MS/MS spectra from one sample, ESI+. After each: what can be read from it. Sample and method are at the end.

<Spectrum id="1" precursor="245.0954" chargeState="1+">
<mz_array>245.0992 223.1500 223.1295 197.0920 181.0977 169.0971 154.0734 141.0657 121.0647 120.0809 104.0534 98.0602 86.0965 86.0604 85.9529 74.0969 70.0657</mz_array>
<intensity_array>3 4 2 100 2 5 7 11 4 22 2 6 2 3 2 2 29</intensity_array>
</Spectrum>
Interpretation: C10H17N2O3S+; most likely C10H16N2O3S as [M+H]+. No structure assigned. (p = 0.96). tR 40 s.
Assigned peaks: m/z 70.0657 C4H8N+ (C6H9NO3S lost); m/z 98.0602 C5H8NO+ (C5H9NO2S lost); m/z 120.0809 C8H10N+ (C2H7NO3S lost); m/z 141.0657 C6H9N2O2+ (C4H8OS lost); m/z 169.0971 C8H13N2O2+ (C2H4OS lost); m/z 197.0920 C9H13N2O3+ (CH4S lost)
Possible structures for C10H16N2O3S [M+H]+ (probability): CSCCC1NC(=O)C2CC(O)CN2C1=O: 0.43; CSCCC1N=C(O)C2CCC(O)N2C1=O (in silico): 0.06; CSCCC1NC(=O)C2C(O)CCN2C1=O (in silico): 0.03; something else: 0.48

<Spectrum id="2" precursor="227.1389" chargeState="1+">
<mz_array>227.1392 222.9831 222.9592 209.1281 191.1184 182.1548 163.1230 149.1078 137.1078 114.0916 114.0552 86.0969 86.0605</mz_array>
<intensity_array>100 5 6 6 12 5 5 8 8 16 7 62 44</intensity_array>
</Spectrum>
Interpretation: C11H19N2O3+; most likely C11H18N2O3 as [M+H]+. No structure assigned. Likely class: Carboxylic acids and derivatives. (p = 0.92). tR 52 s.
Assigned peaks: m/z 86.0605 C4H8NO+ (C7H11NO2 lost); m/z 86.0969 C5H12N+ (C6H7NO3 lost); m/z 114.0552 C5H8NO2+ (C6H11NO lost); m/z 114.0916 C6H12NO+ (C5H7NO2 lost); m/z 137.1078 C8H13N2+ (C3H6O3 lost); m/z 149.1078 C9H13N2+ (C2H6O3 lost); m/z 163.1230 C10H15N2+ (CH2O2 + H2O lost); m/z 191.1184 C11H15N2O+ (2 H2O lost); m/z 209.1281 C11H17N2O2+ (H2O lost); m/z 227.1392 precursor
Possible structures for C11H18N2O3 [M+H]+ (probability): CC(C)CC1NC(=O)C2C(O)CCN2C1=O: 0.07; cyclo(L-Leu-L-4-Hyp), CC(C)CC1NC(=O)C2CC(O)CN2C1=O: 0.06; CC(C)CC1N=C(O)C2CCC(O)N2C1=O: 0.04; something else: 0.83

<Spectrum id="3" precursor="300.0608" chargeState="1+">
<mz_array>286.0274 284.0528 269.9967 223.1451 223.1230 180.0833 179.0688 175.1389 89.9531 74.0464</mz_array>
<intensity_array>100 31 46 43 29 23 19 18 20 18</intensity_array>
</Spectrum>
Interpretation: No annotation. tR 12 s.

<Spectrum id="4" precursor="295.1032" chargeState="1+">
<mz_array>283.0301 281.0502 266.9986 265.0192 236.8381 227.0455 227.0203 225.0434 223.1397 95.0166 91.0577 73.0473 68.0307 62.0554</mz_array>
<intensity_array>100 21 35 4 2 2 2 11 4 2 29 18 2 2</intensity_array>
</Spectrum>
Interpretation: Not annotated. tR 46 s.

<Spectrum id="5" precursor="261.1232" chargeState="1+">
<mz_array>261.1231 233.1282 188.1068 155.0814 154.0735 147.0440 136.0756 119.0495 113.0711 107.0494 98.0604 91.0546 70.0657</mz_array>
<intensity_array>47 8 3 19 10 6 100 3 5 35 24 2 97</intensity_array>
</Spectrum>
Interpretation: [M+H]+ of cyclo(tyrosyl-prolyl) (C14H16N2O3); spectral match. O=C1C(Cc2ccc(O)cc2)N=C(O)C2CCCN12. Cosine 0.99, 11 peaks. tR 61 s.
Assigned peaks: m/z 70.0657 C4H8N+ pyrrolinium (proline/pyrrolidine immonium); m/z 98.0604 C5H8NO+ (C9H9NO2 lost); m/z 107.0494 C7H7O+ hydroxybenzyl; m/z 113.0711 C5H9N2O+ (C9H8O2 lost); m/z 119.0495 C8H7O+ (C6H10N2O2 lost); m/z 136.0756 C8H10NO+ tyrosine immonium; m/z 147.0440 C9H7O2+ (C5H10N2O lost); m/z 155.0814 C7H11N2O2+ (piece *C1N=C(O)C2CCCN2C1=O); m/z 188.1068 C12H14NO+ (C2H3NO2 lost); m/z 233.1282 C13H17N2O2+ (CO lost); m/z 261.1231 precursor

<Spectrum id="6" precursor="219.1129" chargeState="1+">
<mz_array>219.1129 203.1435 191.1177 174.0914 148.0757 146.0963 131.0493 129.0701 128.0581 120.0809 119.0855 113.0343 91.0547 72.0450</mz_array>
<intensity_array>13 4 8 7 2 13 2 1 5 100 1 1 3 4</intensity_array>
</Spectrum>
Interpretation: The ion is C12H15N2O2+. Likely class: Carboxylic acids and derivatives. (p = 1.00). tR 68 s.
Assigned peaks: m/z 120.0809 C8H10N+ (C4H5NO2 lost); m/z 146.0963 C10H12N+ (C2H3NO2 lost); m/z 174.0914 C11H12NO+ (CH3NO lost); m/z 191.1177 C11H15N2O+ (CO lost); m/z 219.1129 precursor
Possible structures for C12H14N2O2 [M+H]+ (probability): Cyclo(L-Phe-Ala), CC1NC(=O)C(Cc2ccccc2)NC1=O: 0.46; something else: 0.54

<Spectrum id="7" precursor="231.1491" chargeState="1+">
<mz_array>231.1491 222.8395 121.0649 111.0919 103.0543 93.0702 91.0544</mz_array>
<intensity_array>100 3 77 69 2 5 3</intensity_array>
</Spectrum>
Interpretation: The ion is C14H19N2O+. (p = 0.99). tR 68 s.
Assigned peaks: m/z 93.0702 C7H9+ (C7H10N2O lost); m/z 111.0919 C6H11N2+ (C8H8O lost); m/z 121.0649 C8H9O+ (C6H10N2 lost); m/z 231.1491 precursor

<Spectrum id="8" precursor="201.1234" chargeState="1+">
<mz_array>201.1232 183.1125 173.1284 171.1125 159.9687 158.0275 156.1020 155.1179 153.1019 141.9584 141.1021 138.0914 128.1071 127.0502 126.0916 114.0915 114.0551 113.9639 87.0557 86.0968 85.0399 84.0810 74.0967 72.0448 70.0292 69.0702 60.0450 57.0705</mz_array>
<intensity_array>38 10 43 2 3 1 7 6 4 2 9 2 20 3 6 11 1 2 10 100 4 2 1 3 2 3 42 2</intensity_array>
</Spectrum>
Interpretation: C9H17N2O3+; most likely C9H16N2O3 as [M+H]+. No structure assigned. (p = 0.90). tR 38 s.
Assigned peaks: m/z 60.0450 C2H6NO+ (C7H11NO2 lost); m/z 86.0968 C5H12N+ (C4H5NO3 lost); m/z 87.0557 C3H7N2O+ (C6H10O2 lost); m/z 114.0915 C6H12NO+ (C3H5NO2 lost); m/z 126.0916 C7H12NO+ (C2H5NO2 lost); m/z 128.1071 C7H14NO+ (C2H3NO2 lost); m/z 141.1021 C7H13N2O+ (C2H4O2 lost); m/z 153.1019 C8H13N2O+ (CH4O2 lost); m/z 155.1179 C8H15N2O+ (CH2O2 lost); m/z 156.1020 C8H14NO2+ (CH3NO lost); m/z 173.1284 C8H17N2O2+ (CO lost); m/z 183.1125 C9H15N2O2+ (H2O lost); m/z 201.1232 precursor
Possible structures (probability): CC(C)CC1N=C(O)C(CO)N=C1O as [M+H]+: 0.30; Cyclo-(Ile-Ser), CCC(C)C1NC(=O)C(CO)NC1=O as [M+H]+: 0.14; Serylleucine, CC(C)CC(NC(=O)C(N)CO)C(=O)O as [M+H-H2O]+: 0.05; something else: 0.51

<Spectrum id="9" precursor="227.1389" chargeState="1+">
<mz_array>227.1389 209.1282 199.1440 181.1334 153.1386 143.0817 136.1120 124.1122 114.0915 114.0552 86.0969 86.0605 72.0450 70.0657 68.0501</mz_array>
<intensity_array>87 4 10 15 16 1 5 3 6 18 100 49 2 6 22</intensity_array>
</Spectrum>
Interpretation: C11H19N2O3+; most likely C11H18N2O3 as [M+H]+. No structure assigned. Likely class: Carboxylic acids and derivatives. (p = 0.96). tR 68 s.
Assigned peaks: m/z 68.0501 C4H6N+ (C7H13NO3 lost); m/z 70.0657 C4H8N+ (C7H11NO3 lost); m/z 86.0605 C4H8NO+ (C7H11NO2 lost); m/z 86.0969 C5H12N+ (C6H7NO3 lost); m/z 114.0552 C5H8NO2+ (C6H11NO lost); m/z 114.0915 C6H12NO+ (C5H7NO2 lost); m/z 136.1120 C9H14N+ (C2H5NO3 lost); m/z 153.1386 C9H17N2+ (C2H2O3 lost); m/z 181.1334 C10H17N2O+ (CH2O2 lost); m/z 199.1440 C10H19N2O2+ (CO lost); m/z 227.1389 precursor
Possible structures for C11H18N2O3 [M+H]+ (probability): CC(C)CC1NC(=O)C2C(O)CCN2C1=O: 0.27; cyclo(L-Leu-L-4-Hyp), CC(C)CC1NC(=O)C2CC(O)CN2C1=O: 0.12; cyclo(2-Hydroxy-Pro-Leu), CC(C)CC1NC(=O)C2(O)CCCN2C1=O: 0.09; CCC(C)C1NC(=O)C2C(O)CCN2C1=O: 0.06; CC(C)CC1N=C(O)C2CCC(O)N2C1=O: 0.06; something else: 0.40

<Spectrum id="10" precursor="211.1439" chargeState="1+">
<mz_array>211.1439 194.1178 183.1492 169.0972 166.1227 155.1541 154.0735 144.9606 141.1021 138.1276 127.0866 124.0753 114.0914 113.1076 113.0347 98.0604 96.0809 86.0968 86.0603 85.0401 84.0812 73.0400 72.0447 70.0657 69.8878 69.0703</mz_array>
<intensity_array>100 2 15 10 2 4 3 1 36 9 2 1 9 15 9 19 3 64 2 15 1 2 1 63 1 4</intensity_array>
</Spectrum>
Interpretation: C11H19N2O2+; most likely C11H18N2O2 as [M+H]+. No structure assigned. Likely class: Carboxylic acids and derivatives. (p = 0.97). tR 32 s.
Assigned peaks: m/z 69.0703 C5H9+ (C6H10N2O2 lost); m/z 70.0657 C4H8N+ (C7H11NO2 lost); m/z 85.0401 C3H5N2O+ (C8H14O lost); m/z 86.0968 C5H12N+ (C6H7NO2 lost); m/z 96.0809 C6H10N+ (C5H9NO2 lost); m/z 98.0604 C5H8NO+ (C6H11NO lost); m/z 113.0347 C4H5N2O2+ (C7H14 lost); m/z 113.1076 C6H13N2+ (C5H6O2 lost); m/z 114.0914 C6H12NO+ (C5H7NO lost); m/z 138.1276 C9H16N+ (C2H3NO2 lost); m/z 141.1021 C7H13N2O+ (C4H6O lost); m/z 155.1541 C9H19N2+ (C2O2 lost); m/z 169.0972 C8H13N2O2+ (C3H6 lost); m/z 183.1492 C10H19N2O+ (CO lost); m/z 211.1439 precursor
Possible structures for C11H18N2O2 [M+H]+ (probability): Cyclo(proline-leucine), CC(C)CC1NC(=O)C2CCCN2C1=O: 0.22; something else: 0.78

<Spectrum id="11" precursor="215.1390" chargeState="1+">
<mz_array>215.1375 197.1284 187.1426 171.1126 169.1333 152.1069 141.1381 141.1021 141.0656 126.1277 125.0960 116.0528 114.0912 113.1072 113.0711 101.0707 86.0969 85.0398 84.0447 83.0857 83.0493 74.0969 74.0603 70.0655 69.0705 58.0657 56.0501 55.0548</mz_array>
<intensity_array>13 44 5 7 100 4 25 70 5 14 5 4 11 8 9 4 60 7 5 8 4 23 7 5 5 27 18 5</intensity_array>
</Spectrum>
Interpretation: C10H19N2O3+; most likely C10H18N2O3 as [M+H]+. No structure assigned. (p = 0.98). tR 48 s.
Assigned peaks: m/z 55.0548 C4H7+ (C6H12N2O3 lost); m/z 56.0501 C3H6N+ (C7H13NO3 lost); m/z 58.0657 C3H8N+ (C7H11NO3 lost); m/z 69.0705 C5H9+ (C5H10N2O3 lost); m/z 70.0655 C4H8N+ (C6H11NO3 lost); m/z 74.0603 C3H8NO+ (C7H11NO2 lost); m/z 74.0969 C4H12N+ (C6H7NO3 lost); m/z 83.0493 C5H7O+ (C5H12N2O2 lost); m/z 83.0857 C6H11+ (C4H8N2O3 lost); m/z 84.0447 C4H6NO+ (C6H13NO2 lost); m/z 85.0398 C3H5N2O+ (C7H14O2 lost); m/z 86.0969 C5H12N+ (C5H7NO3 lost); m/z 101.0707 C4H9N2O+ (C6H10O2 lost); m/z 113.0711 C5H9N2O+ (C5H10O2 lost); m/z 113.1072 C6H13N2+ (C4H6O3 lost); m/z 114.0912 C6H12NO+ (C4H7NO2 lost); m/z 125.0960 C8H13O+ (C2H6N2O2 lost); m/z 126.1277 C8H16N+ (C2H3NO3 lost); m/z 141.0656 C6H9N2O2+ (C4H10O lost); m/z 141.1021 C7H13N2O+ (C3H6O2 lost); m/z 141.1381 C8H17N2+ (C2H2O3 lost); m/z 169.1333 C9H17N2O+ (CH2O2 lost); m/z 171.1126 C8H15N2O2+ (C2H4O lost); m/z 197.1284 C10H17N2O2+ (H2O lost); m/z 215.1375 precursor
Possible structures for C10H18N2O3 [M+H]+ (probability): CC(C)CC1NC(=O)C(C(C)O)NC1=O: 0.20; 3-butan-2-yl-6-(1-hydroxyethyl)piperazine-2,5-dione, CCC(C)C1NC(=O)C(C(C)O)NC1=O (in silico): 0.08; something else: 0.72

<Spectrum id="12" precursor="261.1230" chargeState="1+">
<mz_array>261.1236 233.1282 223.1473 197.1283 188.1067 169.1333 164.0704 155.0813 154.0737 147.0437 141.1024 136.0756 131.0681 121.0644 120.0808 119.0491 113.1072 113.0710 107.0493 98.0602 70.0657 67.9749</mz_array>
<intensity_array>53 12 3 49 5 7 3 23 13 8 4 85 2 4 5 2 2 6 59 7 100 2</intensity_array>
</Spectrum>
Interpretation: Neutral formula C14H16N2O3 ([M+H]+); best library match cyclo(tyrosyl-prolyl), SMILES O=C1C(Cc2ccc(O)cc2)N=C(O)C2CCCN12. Belongs to Organic acids and derivatives > Carboxylic acids and derivatives. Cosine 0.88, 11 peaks. tR 51 s.
Assigned peaks: m/z 70.0657 C4H8N+ pyrrolinium (proline/pyrrolidine immonium); m/z 98.0602 C5H8NO+ (C9H9NO2 lost); m/z 107.0493 C7H7O+ hydroxybenzyl; m/z 113.0710 C5H9N2O+ (C9H8O2 lost); m/z 119.0491 C8H7O+ (C6H10N2O2 lost); m/z 136.0756 C8H10NO+ tyrosine immonium; m/z 147.0437 C9H7O2+ (C5H10N2O lost); m/z 154.0737 C7H10N2O2+•; m/z 155.0813 C7H11N2O2+ (piece *C1N=C(O)C2CCCN2C1=O); m/z 188.1067 C12H14NO+ (C2H3NO2 lost); m/z 233.1282 C13H17N2O2+ (CO lost); m/z 261.1236 precursor

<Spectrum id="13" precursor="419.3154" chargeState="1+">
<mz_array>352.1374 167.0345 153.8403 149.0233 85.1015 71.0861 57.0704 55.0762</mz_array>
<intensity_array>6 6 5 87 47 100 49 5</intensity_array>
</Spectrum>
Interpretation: The ion is C26H43O4+. Likely class: Benzene and substituted derivatives. (p = 1.00). tR 29 s.
Assigned peaks: m/z 57.0704 C4H9+; m/z 71.0861 C5H11+; m/z 85.1015 C6H13+; m/z 149.0233 C8H5O3+; m/z 167.0345 C8H7O4+

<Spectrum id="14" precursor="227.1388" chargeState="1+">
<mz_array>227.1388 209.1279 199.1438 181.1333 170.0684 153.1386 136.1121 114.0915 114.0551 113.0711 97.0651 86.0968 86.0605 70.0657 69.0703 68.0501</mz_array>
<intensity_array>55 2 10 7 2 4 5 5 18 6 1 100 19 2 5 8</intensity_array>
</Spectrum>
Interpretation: C11H19N2O3+; most likely C11H18N2O3 as [M+H]+. No structure assigned. Likely class: Carboxylic acids and derivatives. (p = 0.95). tR 58 s.
Assigned peaks: m/z 68.0501 C4H6N+ (C7H13NO3 lost); m/z 69.0703 C5H9+ (C6H10N2O3 lost); m/z 86.0605 C4H8NO+ (C7H11NO2 lost); m/z 86.0968 C5H12N+ (C6H7NO3 lost); m/z 113.0711 C5H9N2O+ (C6H10O2 lost); m/z 114.0551 C5H8NO2+ (C6H11NO lost); m/z 114.0915 C6H12NO+ (C5H7NO2 lost); m/z 136.1121 C9H14N+ (C2H5NO3 lost); m/z 153.1386 C9H17N2+ (C2H2O3 lost); m/z 181.1333 C10H17N2O+ (CH2O2 lost); m/z 199.1438 C10H19N2O2+ (CO lost); m/z 227.1388 precursor
Possible structures for C11H18N2O3 [M+H]+ (probability): CC(C)CC1NC(=O)C2C(O)CCN2C1=O: 0.27; cyclo(L-Leu-L-4-Hyp), CC(C)CC1NC(=O)C2CC(O)CN2C1=O: 0.12; cyclo(2-Hydroxy-Pro-Leu), CC(C)CC1NC(=O)C2(O)CCCN2C1=O: 0.09; CCC(C)C1NC(=O)C2C(O)CCN2C1=O: 0.06; CC(C)CC1N=C(O)C2CCC(O)N2C1=O: 0.06; something else: 0.40

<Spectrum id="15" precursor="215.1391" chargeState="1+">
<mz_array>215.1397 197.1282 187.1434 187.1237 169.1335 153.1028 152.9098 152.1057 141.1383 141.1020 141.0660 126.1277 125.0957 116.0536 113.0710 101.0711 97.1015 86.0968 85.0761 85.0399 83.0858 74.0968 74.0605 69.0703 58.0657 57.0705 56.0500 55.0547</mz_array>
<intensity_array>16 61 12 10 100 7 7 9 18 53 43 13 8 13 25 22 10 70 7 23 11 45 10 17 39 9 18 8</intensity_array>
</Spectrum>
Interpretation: C10H19N2O3+; most likely C10H18N2O3 as [M+H]+. No structure assigned. (p = 0.98). tR 42 s.
Assigned peaks: m/z 55.0547 C4H7+ (C6H12N2O3 lost); m/z 56.0500 C3H6N+ (C7H13NO3 lost); m/z 57.0705 C4H9+ (C6H10N2O3 lost); m/z 58.0657 C3H8N+ (C7H11NO3 lost); m/z 69.0703 C5H9+ (C5H10N2O3 lost); m/z 74.0605 C3H8NO+ (C7H11NO2 lost); m/z 74.0968 C4H12N+ (C6H7NO3 lost); m/z 83.0858 C6H11+ (C4H8N2O3 lost); m/z 85.0399 C3H5N2O+ (C7H14O2 lost); m/z 85.0761 C4H9N2+ (C6H10O3 lost); m/z 86.0968 C5H12N+ (C5H7NO3 lost); m/z 97.1015 C7H13+ (C3H6N2O3 lost); m/z 101.0711 C4H9N2O+ (C6H10O2 lost); m/z 113.0710 C5H9N2O+ (C5H10O2 lost); m/z 125.0957 C8H13O+ (C2H6N2O2 lost); m/z 126.1277 C8H16N+ (C2H3NO3 lost); m/z 141.0660 C6H9N2O2+ (C4H10O lost); m/z 141.1020 C7H13N2O+ (C3H6O2 lost); m/z 141.1383 C8H17N2+ (C2H2O3 lost); m/z 153.1028 C8H13N2O+ (C2H6O2 lost); m/z 169.1335 C9H17N2O+ (CH2O2 lost); m/z 187.1434 C9H19N2O2+ (CO lost); m/z 197.1282 C10H17N2O2+ (H2O lost); m/z 215.1397 precursor
Possible structures for C10H18N2O3 [M+H]+ (probability): CC(C)CC1NC(=O)C(C(C)O)NC1=O: 0.20; 3-butan-2-yl-6-(1-hydroxyethyl)piperazine-2,5-dione, CCC(C)C1NC(=O)C(C(C)O)NC1=O (in silico): 0.08; something else: 0.72

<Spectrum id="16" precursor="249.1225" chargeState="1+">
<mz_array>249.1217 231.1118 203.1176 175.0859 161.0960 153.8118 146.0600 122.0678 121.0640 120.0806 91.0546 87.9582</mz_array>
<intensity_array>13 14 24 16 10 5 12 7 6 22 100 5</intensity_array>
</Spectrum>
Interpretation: C13H17N2O3+; most likely C13H16N2O3 as [M+H]+. No structure assigned. (p = 0.92). tR 68 s.
Assigned peaks: m/z 91.0546 C7H7+ (C6H10N2O3 lost); m/z 120.0806 C8H10N+ (C5H7NO3 lost); m/z 121.0640 C8H9O+ (C5H8N2O2 lost); m/z 146.0600 C9H8NO+ (C4H9NO2 lost); m/z 161.0960 C11H13O+ (C2H4N2O2 lost); m/z 175.0859 C10H11N2O+ (C3H6O2 lost); m/z 203.1176 C12H15N2O+ (CH2O2 lost); m/z 249.1217 precursor
Possible structures for C13H16N2O3 [M+H]+ (probability): 3-benzyl-6-(2-hydroxyethyl)piperazine-2,5-dione, O=C1NC(Cc2ccccc2)C(=O)NC1CCO: 0.23; 5-benzyl-3-(2-hydroxypropyl)imidazolidine-2,4-dione, CC(O)CN1C(=O)NC(Cc2ccccc2)C1=O: 0.09; something else: 0.68

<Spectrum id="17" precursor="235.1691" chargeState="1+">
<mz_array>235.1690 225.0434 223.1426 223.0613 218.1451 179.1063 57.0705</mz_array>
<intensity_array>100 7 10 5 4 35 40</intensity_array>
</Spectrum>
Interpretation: C15H23O2+; most likely C15H22O2 as [M+H]+. No structure assigned. (p = 0.94). tR 10 s.
Assigned peaks: m/z 57.0705 C4H9+ (C11H14O2 lost); m/z 179.1063 C11H15O2+ (C4H8 lost); m/z 235.1690 precursor
Possible structures for C15H22O2 [M+H]+ (probability): 3,5-Ditert-butyl-4-hydroxybenzaldehyde, CC(C)(C)c1cc(C=O)cc(C(C)(C)C)c1O: 0.35; 3,5-Di-tert-butylsalicylaldehyde, CC(C)(C)c1cc(C=O)c(O)c(C(C)(C)C)c1: 0.08; something else: 0.57

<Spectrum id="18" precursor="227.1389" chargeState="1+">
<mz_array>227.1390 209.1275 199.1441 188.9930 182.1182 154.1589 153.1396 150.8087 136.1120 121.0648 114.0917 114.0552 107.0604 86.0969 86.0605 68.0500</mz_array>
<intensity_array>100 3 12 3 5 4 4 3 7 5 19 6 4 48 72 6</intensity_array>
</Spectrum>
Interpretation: Neutral formula C11H18N2O3 ([M+H]+); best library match cyclo(L-Leu-L-4-Hyp), SMILES C(C(C)C)C1NC(=O)C2CC(O)CN2C1=O. Regioisomers cannot be ruled out by MS2. Belongs to Organic acids and derivatives / Carboxylic acids and derivatives. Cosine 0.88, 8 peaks. tR 47 s.
Assigned peaks: m/z 68.0500 C4H6N+ (C7H13NO3 lost); m/z 86.0605 C4H8NO+ (C7H11NO2 lost); m/z 86.0969 C5H12N+ (C6H7NO3 lost); m/z 114.0552 C5H8NO2+ (C6H11NO lost); m/z 114.0917 C6H12NO+ (C5H7NO2 lost); m/z 136.1120 C9H14N+ (C2H5NO3 lost); m/z 153.1396 C9H17N2+ (C2H2O3 lost); m/z 199.1441 C10H19N2O2+ (CO lost); m/z 227.1390 precursor

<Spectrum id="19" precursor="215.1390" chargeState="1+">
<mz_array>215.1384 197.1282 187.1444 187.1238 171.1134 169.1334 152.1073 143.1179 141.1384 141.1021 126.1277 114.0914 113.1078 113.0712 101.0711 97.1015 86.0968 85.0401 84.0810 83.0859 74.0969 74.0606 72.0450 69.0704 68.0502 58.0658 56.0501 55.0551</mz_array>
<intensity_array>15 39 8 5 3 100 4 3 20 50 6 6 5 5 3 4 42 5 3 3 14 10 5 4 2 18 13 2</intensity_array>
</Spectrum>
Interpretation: C10H19N2O3+; most likely C10H18N2O3 as [M+H]+. No structure assigned. (p = 0.98). tR 28 s.
Assigned peaks: m/z 56.0501 C3H6N+ (C7H13NO3 lost); m/z 58.0658 C3H8N+ (C7H11NO3 lost); m/z 72.0450 C3H6NO+ (C7H13NO2 lost); m/z 74.0606 C3H8NO+ (C7H11NO2 lost); m/z 74.0969 C4H12N+ (C6H7NO3 lost); m/z 85.0401 C3H5N2O+ (C7H14O2 lost); m/z 86.0968 C5H12N+ (C5H7NO3 lost); m/z 97.1015 C7H13+ (C3H6N2O3 lost); m/z 113.0712 C5H9N2O+ (C5H10O2 lost); m/z 113.1078 C6H13N2+ (C4H6O3 lost); m/z 114.0914 C6H12NO+ (C4H7NO2 lost); m/z 126.1277 C8H16N+ (C2H3NO3 lost); m/z 141.1021 C7H13N2O+ (C3H6O2 lost); m/z 141.1384 C8H17N2+ (C2H2O3 lost); m/z 152.1073 C9H14NO+ (CH5NO2 lost); m/z 169.1334 C9H17N2O+ (CH2O2 lost); m/z 187.1444 C9H19N2O2+ (CO lost); m/z 197.1282 C10H17N2O2+ (H2O lost); m/z 215.1384 precursor
Possible structures for C10H18N2O3 [M+H]+ (probability): CC(C)CC1NC(=O)C(C(C)O)NC1=O: 0.20; 3-butan-2-yl-6-(1-hydroxyethyl)piperazine-2,5-dione, CCC(C)C1NC(=O)C(C(C)O)NC1=O (in silico): 0.08; something else: 0.72

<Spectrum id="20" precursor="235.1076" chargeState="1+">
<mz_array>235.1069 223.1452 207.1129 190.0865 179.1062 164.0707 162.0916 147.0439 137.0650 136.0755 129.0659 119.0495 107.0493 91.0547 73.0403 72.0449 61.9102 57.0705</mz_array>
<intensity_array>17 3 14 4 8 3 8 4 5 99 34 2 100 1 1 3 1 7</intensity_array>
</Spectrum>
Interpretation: The ion is C12H15N2O3+. Likely class: Carboxylic acids and derivatives. (p = 1.00). tR 29 s.
Assigned peaks: m/z 57.0705 C4H9+ (C8H6N2O3 lost); m/z 107.0493 C7H7O+ (C5H8N2O2 lost); m/z 129.0659 C5H9N2O2+ (C7H6O lost); m/z 136.0755 C8H10NO+ (C4H5NO2 lost); m/z 162.0916 C10H12NO+ (C2H3NO2 lost); m/z 179.1062 C11H15O2+ (CN2O lost); m/z 190.0865 C11H12NO2+ (CH3NO lost); m/z 207.1129 C11H15N2O2+ (CO lost); m/z 235.1069 precursor

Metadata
Species: Pseudomonas donghuensis
Instrument: Q Exactive HF
Study design: Non-targeted metabolomics compares Pseudomonas donghuensis SVBP6 wild type with a mutant strain, sampled at different growth phases, to find a fungistatic metabolite. Medium-only controls and blanks are included.
Strain: SVBP6
Dataset: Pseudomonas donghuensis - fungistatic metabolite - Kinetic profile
